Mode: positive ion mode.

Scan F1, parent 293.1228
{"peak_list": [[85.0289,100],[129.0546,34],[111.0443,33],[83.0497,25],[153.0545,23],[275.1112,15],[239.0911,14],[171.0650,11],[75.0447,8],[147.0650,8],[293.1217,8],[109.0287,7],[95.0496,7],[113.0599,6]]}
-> Ion formula C12H21O8+; adduct and structure open. RT 3.8 min.
Peak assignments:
m/z 75.0447 C3H7O2+
m/z 83.0497 C5H7O+
m/z 85.0289 C4H5O2+
m/z 95.0496 C6H7O+
m/z 109.0287 C6H5O2+
m/z 111.0443 C6H7O2+
m/z 113.0599 C6H9O2+
m/z 129.0546 C6H9O3+
m/z 147.0650 C6H11O4+
m/z 153.0545 C8H9O3+
m/z 171.0650 C8H11O4+
m/z 239.0911 C12H15O5+
m/z 293.1217 C12H21O8+ precursor

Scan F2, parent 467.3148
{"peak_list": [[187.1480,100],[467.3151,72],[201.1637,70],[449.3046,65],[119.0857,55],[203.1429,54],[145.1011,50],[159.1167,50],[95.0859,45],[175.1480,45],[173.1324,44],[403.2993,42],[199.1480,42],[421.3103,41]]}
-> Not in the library, but it fragments like Dysolenticin B (CC(C)=CC1C=C(C2CCC3(C)C4=CCC5C(C)(C)C(=O)CCC5(C)C4CCC23C)C(=O)O1) offset by +15.9949 = +O. Likely C30H42O4, observed as [M+H]+. Treat the relationship as a lead only. RT 3.8 min.
Peak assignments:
m/z 119.0857 C9H11+
m/z 145.1011 C11H13+
m/z 159.1167 C12H15+
m/z 173.1324 C13H17+
m/z 175.1480 C13H19+
m/z 187.1480 C14H19+
m/z 199.1480 C15H19+
m/z 201.1637 C15H21+
m/z 203.1429 C14H19O+
m/z 403.2993 C29H39O+
m/z 421.3103 C29H41O2+
m/z 449.3046 C30H41O3+
m/z 467.3151 C30H43O4+ precursor

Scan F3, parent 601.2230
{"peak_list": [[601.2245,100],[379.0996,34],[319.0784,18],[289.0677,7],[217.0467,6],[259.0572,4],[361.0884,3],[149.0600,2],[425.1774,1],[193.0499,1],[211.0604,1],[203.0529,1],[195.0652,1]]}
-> C29H38NaO12+; most likely C29H38O12 as [M+Na]+. No structure assigned. RT 3.8 min.
Peak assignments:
m/z 149.0600 C9H9O2+
m/z 217.0467 C10H10NaO4+
m/z 289.0677 C13H14NaO6+
m/z 319.0784 C14H16NaO7+
m/z 379.0996 C16H20NaO9+
m/z 601.2245 C29H38NaO12+ precursor

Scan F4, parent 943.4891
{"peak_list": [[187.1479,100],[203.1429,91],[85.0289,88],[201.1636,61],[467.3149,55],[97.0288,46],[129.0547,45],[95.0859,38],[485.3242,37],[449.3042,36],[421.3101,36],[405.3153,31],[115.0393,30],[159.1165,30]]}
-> Ion formula C47H75O19+; adduct and structure open. Class: Prenol lipids. RT 3.8 min.
Peak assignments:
m/z 85.0289 C4H5O2+
m/z 95.0859 C7H11+
m/z 97.0288 C5H5O2+
m/z 115.0393 C5H7O3+
m/z 129.0547 C6H9O3+
m/z 159.1165 C12H15+
m/z 187.1479 C14H19+
m/z 201.1636 C15H21+
m/z 203.1429 C14H19O+
m/z 405.3153 C29H41O+
m/z 421.3101 C29H41O2+
m/z 449.3042 C30H41O3+
m/z 467.3149 C30H43O4+

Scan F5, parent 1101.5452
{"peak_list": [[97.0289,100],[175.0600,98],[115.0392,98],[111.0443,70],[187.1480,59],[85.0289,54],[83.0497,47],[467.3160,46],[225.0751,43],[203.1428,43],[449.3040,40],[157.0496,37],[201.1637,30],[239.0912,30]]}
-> Ion formula C54H85O23+; adduct and structure open. Class: Prenol lipids. RT 3.9 min.
Peak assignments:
m/z 83.0497 C5H7O+
m/z 85.0289 C4H5O2+
m/z 97.0289 C5H5O2+
m/z 111.0443 C6H7O2+
m/z 115.0392 C5H7O3+
m/z 157.0496 C7H9O4+
m/z 175.0600 C7H11O5+
m/z 187.1480 C14H19+
m/z 201.1637 C15H21+
m/z 203.1428 C14H19O+
m/z 239.0912 C12H15O5+
m/z 467.3160 C30H43O4+

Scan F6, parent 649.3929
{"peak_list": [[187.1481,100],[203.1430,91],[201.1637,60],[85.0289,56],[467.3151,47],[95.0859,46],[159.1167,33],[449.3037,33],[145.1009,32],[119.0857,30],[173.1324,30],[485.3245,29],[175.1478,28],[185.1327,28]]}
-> C36H57O10+; most likely C36H56O10 as [M+H]+. No structure assigned. RT 3.9 min.
Peak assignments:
m/z 85.0289 C4H5O2+
m/z 95.0859 C7H11+
m/z 119.0857 C9H11+
m/z 145.1009 C11H13+
m/z 159.1167 C12H15+
m/z 173.1324 C13H17+
m/z 175.1478 C13H19+
m/z 185.1327 C14H17+
m/z 187.1481 C14H19+
m/z 201.1637 C15H21+
m/z 203.1430 C14H19O+
m/z 467.3151 C30H43O4+

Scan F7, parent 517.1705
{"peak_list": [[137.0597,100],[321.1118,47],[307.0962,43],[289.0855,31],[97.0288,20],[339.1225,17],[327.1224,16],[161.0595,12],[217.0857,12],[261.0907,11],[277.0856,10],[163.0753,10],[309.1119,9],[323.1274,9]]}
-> Ion formula C26H29O11+; adduct and structure open. RT 3.9 min.
Peak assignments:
m/z 97.0288 C5H5O2+
m/z 137.0597 C8H9O2+
m/z 161.0595 C10H9O2+
m/z 163.0753 C10H11O2+
m/z 217.0857 C13H13O3+
m/z 261.0907 C18H13O2+
m/z 277.0856 C18H13O3+
m/z 289.0855 C19H13O3+
m/z 307.0962 C19H15O4+
m/z 309.1119 C19H17O4+
m/z 321.1118 C20H17O4+
m/z 323.1274 C20H19O4+
m/z 327.1224 C19H19O5+
m/z 339.1225 C20H19O5+

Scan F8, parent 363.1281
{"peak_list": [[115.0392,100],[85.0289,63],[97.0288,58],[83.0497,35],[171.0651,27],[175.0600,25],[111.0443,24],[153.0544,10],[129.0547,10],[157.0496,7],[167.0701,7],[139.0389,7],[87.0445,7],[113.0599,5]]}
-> Tentative composition C15H23O10+. RT 4.0 min.
Peak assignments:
m/z 83.0497 C5H7O+
m/z 85.0289 C4H5O2+
m/z 87.0445 C4H7O2+
m/z 97.0288 C5H5O2+
m/z 111.0443 C6H7O2+
m/z 113.0599 C6H9O2+
m/z 115.0392 C5H7O3+
m/z 129.0547 C6H9O3+
m/z 139.0389 C7H7O3+
m/z 153.0544 C8H9O3+
m/z 157.0496 C7H9O4+
m/z 167.0701 C9H11O3+
m/z 171.0651 C8H11O4+
m/z 175.0600 C7H11O5+

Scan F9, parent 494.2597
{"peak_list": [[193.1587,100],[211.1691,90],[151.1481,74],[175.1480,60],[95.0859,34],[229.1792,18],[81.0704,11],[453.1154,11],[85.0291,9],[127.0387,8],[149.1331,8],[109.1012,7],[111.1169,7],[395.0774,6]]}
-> C22H40NO11+; most likely C22H36O11 as [M+NH4]+. No structure assigned. Class: Fatty Acyls. RT 4.1 min.
Peak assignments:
m/z 81.0704 C6H9+
m/z 85.0291 C4H5O2+
m/z 95.0859 C7H11+
m/z 109.1012 C8H13+
m/z 111.1169 C8H15+
m/z 127.0387 C6H7O3+
m/z 149.1331 C11H17+
m/z 151.1481 C11H19+
m/z 175.1480 C13H19+
m/z 193.1587 C13H21O+
m/z 211.1691 C13H23O2+

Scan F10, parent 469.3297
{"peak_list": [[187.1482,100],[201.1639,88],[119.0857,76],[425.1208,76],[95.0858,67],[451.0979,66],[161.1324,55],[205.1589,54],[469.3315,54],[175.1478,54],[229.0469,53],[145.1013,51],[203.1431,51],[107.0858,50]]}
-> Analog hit: a known compound | C=C(C)C1CCC2(C(=O)O)CCC3(C)C(CCC4C5(C)CCC(=O)C(C)(C)C5C(O)CC43C)C12 | [M+H]+ | delta -2.0157 | -H2. Likely C30H44O4, observed as [M+H]+. The formula is firmer than the structure. RT 4.1 min.
Peak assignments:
m/z 95.0858 C7H11+
m/z 107.0858 C8H11+
m/z 119.0857 C9H11+
m/z 145.1013 C11H13+
m/z 161.1324 C12H17+
m/z 175.1478 C13H19+
m/z 187.1482 C14H19+
m/z 201.1639 C15H21+
m/z 203.1431 C14H19O+
m/z 205.1589 C14H21O+
m/z 469.3315 C30H45O4+ precursor

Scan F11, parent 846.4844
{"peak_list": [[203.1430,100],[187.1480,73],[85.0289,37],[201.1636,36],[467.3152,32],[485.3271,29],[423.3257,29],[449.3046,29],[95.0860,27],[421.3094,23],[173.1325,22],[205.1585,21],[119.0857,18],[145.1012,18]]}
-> C42H72NO16+; most likely C42H68O16 as [M+NH4]+. No structure assigned. RT 4.1 min.
Peak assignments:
m/z 85.0289 C4H5O2+
m/z 95.0860 C7H11+
m/z 119.0857 C9H11+
m/z 145.1012 C11H13+
m/z 173.1325 C13H17+
m/z 187.1480 C14H19+
m/z 201.1636 C15H21+
m/z 203.1430 C14H19O+
m/z 205.1585 C14H21O+
m/z 421.3094 C29H41O2+
m/z 423.3257 C29H43O2+
m/z 449.3046 C30H41O3+
m/z 485.3271 C30H45O5+

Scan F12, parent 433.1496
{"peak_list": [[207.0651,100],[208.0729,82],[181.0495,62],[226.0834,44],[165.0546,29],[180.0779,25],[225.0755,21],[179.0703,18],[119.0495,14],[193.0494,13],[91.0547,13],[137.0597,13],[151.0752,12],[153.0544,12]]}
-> C22H25O9+; most likely C22H24O9 as [M+H]+. No structure assigned. Class: Organooxygen compounds. RT 4.1 min.
Peak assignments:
m/z 91.0547 C7H7+
m/z 119.0495 C8H7O+
m/z 137.0597 C8H9O2+
m/z 151.0752 C9H11O2+
m/z 153.0544 C8H9O3+
m/z 165.0546 C9H9O3+
m/z 179.0703 C10H11O3+
m/z 180.0779 C10H12O3+•
m/z 181.0495 C9H9O4+
m/z 193.0494 C10H9O4+
m/z 207.0651 C11H11O4+
m/z 208.0729 C11H12O4+•
m/z 225.0755 C11H13O5+
m/z 226.0834 C11H14O5+•
Candidates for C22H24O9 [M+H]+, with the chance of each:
0.16 COc1cc(C(=O)C(CO)Oc2c(OC)cc(C=CC=O)cc2OC)cc(OC)c1O (in silico)
0.06 COc1cc(C(C)=O)ccc1OC(CO)C(=O)c1cc(OC)c(OC(C)=O)c(OC)c1
0.78 something else

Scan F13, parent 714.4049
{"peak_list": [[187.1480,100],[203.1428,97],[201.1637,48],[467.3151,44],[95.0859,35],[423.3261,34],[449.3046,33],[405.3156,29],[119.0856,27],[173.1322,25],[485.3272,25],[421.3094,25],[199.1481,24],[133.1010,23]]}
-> C36H60NO13+; most likely C36H56O13 as [M+NH4]+. No structure assigned. RT 4.1 min.
Peak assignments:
m/z 95.0859 C7H11+
m/z 119.0856 C9H11+
m/z 133.1010 C10H13+
m/z 173.1322 C13H17+
m/z 187.1480 C14H19+
m/z 199.1481 C15H19+
m/z 201.1637 C15H21+
m/z 203.1428 C14H19O+
m/z 423.3261 C29H43O2+
m/z 485.3272 C30H45O5+

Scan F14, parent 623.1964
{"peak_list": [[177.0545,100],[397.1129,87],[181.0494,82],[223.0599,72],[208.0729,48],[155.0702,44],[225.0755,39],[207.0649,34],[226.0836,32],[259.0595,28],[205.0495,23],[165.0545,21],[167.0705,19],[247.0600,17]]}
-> C29H35O15+; most likely C29H34O15 as [M+H]+. No structure assigned. RT 4.2 min.
Peak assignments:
m/z 155.0702 C8H11O3+
m/z 165.0545 C9H9O3+
m/z 167.0705 C9H11O3+
m/z 177.0545 C10H9O3+
m/z 181.0494 C9H9O4+
m/z 205.0495 C11H9O4+
m/z 207.0649 C11H11O4+
m/z 208.0729 C11H12O4+•
m/z 223.0599 C11H11O5+
m/z 225.0755 C11H13O5+
m/z 226.0836 C11H14O5+•
m/z 247.0600 C13H11O5+
m/z 397.1129 C18H21O10+

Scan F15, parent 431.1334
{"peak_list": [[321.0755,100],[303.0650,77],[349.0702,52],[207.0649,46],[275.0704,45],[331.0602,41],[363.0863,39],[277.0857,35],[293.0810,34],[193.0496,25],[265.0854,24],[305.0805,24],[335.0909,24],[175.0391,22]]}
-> C22H23O9+; most likely C22H22O9 as [M+H]+. No structure assigned. RT 4.3 min.
Peak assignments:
m/z 175.0391 C10H7O3+
m/z 193.0496 C10H9O4+
m/z 207.0649 C11H11O4+
m/z 265.0854 C17H13O3+
m/z 277.0857 C18H13O3+
m/z 293.0810 C18H13O4+
m/z 303.0650 C19H11O4+
m/z 305.0805 C19H13O4+
m/z 321.0755 C19H13O5+
m/z 331.0602 C20H11O5+
m/z 335.0909 C20H15O5+
m/z 349.0702 C20H13O6+
m/z 363.0863 C21H15O6+

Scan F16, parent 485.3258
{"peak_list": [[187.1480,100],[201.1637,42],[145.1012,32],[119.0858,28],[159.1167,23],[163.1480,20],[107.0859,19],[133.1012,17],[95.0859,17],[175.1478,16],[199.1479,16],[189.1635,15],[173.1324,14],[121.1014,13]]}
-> Level 3: related to the [M+H]+ ion of Bridgesigenin A, CC1(CO)CC2C3=CCC4C5(C)CCC(O)C(C)(C)C5CCC4(C)C3(C)C3CC2(CC1O)C(=O)O3, with -H2 (-2.0157 Da). Ion C30H45O5+, neutral C30H44O5. The formula is firmer than the structure. RT 4.6 min.
Peak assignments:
m/z 107.0859 C8H11+
m/z 119.0858 C9H11+
m/z 121.1014 C9H13+
m/z 133.1012 C10H13+
m/z 145.1012 C11H13+
m/z 159.1167 C12H15+
m/z 163.1480 C12H19+
m/z 173.1324 C13H17+
m/z 175.1478 C13H19+
m/z 187.1480 C14H19+
m/z 189.1635 C14H21+
m/z 199.1479 C15H19+
m/z 201.1637 C15H21+

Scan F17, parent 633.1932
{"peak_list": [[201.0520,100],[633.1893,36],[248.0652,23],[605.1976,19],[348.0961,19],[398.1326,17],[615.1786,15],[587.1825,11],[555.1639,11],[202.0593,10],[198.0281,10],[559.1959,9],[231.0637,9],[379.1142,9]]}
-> Level 4: C29H23F3N10O4 | [M+H]+. RT 4.6 min.
Peak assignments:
m/z 587.1825 C28H23F2N9O4+•
m/z 605.1976 C28H24F3N10O3+
m/z 633.1893 C29H24F3N10O4+ precursor

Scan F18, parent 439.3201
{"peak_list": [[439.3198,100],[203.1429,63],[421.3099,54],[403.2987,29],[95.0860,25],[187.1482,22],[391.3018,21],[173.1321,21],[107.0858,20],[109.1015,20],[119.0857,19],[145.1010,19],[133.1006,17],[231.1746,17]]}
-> Ion formula C29H43O3+; adduct and structure open. RT 4.7 min.
Peak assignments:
m/z 95.0860 C7H11+
m/z 107.0858 C8H11+
m/z 109.1015 C8H13+
m/z 119.0857 C9H11+
m/z 133.1006 C10H13+
m/z 145.1010 C11H13+
m/z 173.1321 C13H17+
m/z 187.1482 C14H19+
m/z 203.1429 C14H19O+
m/z 231.1746 C16H23O+
m/z 421.3099 C29H41O2+
m/z 439.3198 C29H43O3+ precursor

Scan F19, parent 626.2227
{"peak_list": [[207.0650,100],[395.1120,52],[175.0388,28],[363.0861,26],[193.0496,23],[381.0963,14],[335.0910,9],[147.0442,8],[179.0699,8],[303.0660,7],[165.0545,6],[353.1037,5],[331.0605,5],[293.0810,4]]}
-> C32H36NO12+; most likely C32H32O12 as [M+NH4]+. No structure assigned. RT 4.8 min.
Peak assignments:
m/z 147.0442 C9H7O2+
m/z 165.0545 C9H9O3+
m/z 175.0388 C10H7O3+
m/z 179.0699 C10H11O3+
m/z 193.0496 C10H9O4+
m/z 207.0650 C11H11O4+
m/z 293.0810 C18H13O4+
m/z 303.0660 C19H11O4+
m/z 331.0605 C20H11O5+
m/z 335.0910 C20H15O5+
m/z 353.1037 C20H17O6+
m/z 363.0861 C21H15O6+
m/z 381.0963 C21H17O7+
m/z 395.1120 C22H19O7+

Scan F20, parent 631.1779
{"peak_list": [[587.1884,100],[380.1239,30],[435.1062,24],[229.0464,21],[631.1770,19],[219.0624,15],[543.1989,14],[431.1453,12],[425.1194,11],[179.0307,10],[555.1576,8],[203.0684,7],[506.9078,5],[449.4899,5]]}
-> C32H32NaO12+; most likely C32H32O12 as [M+Na]+. No structure assigned. Another ion of the same compound would help confirm this. RT 4.8 min.
Peak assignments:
m/z 203.0684 C10H12NaO3+
m/z 219.0624 C10H12NaO4+
m/z 380.1239 C20H21NaO6+•
m/z 425.1194 C30H17O3+
m/z 435.1062 C22H20NaO8+
m/z 543.1989 C30H32NaO8+
m/z 587.1884 C31H32NaO10+
m/z 631.1770 C32H32NaO12+ precursor

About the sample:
Species: Stachytarpheta cayennensis
Mass spectrometer: Q Exactive
Run details: material: plant; latitude and longitude as deposited: 21.64 N, 158.06 W; extract: methanol-water (4:1); method: C18 reverse phase, positive mode, Q Exactive
Study: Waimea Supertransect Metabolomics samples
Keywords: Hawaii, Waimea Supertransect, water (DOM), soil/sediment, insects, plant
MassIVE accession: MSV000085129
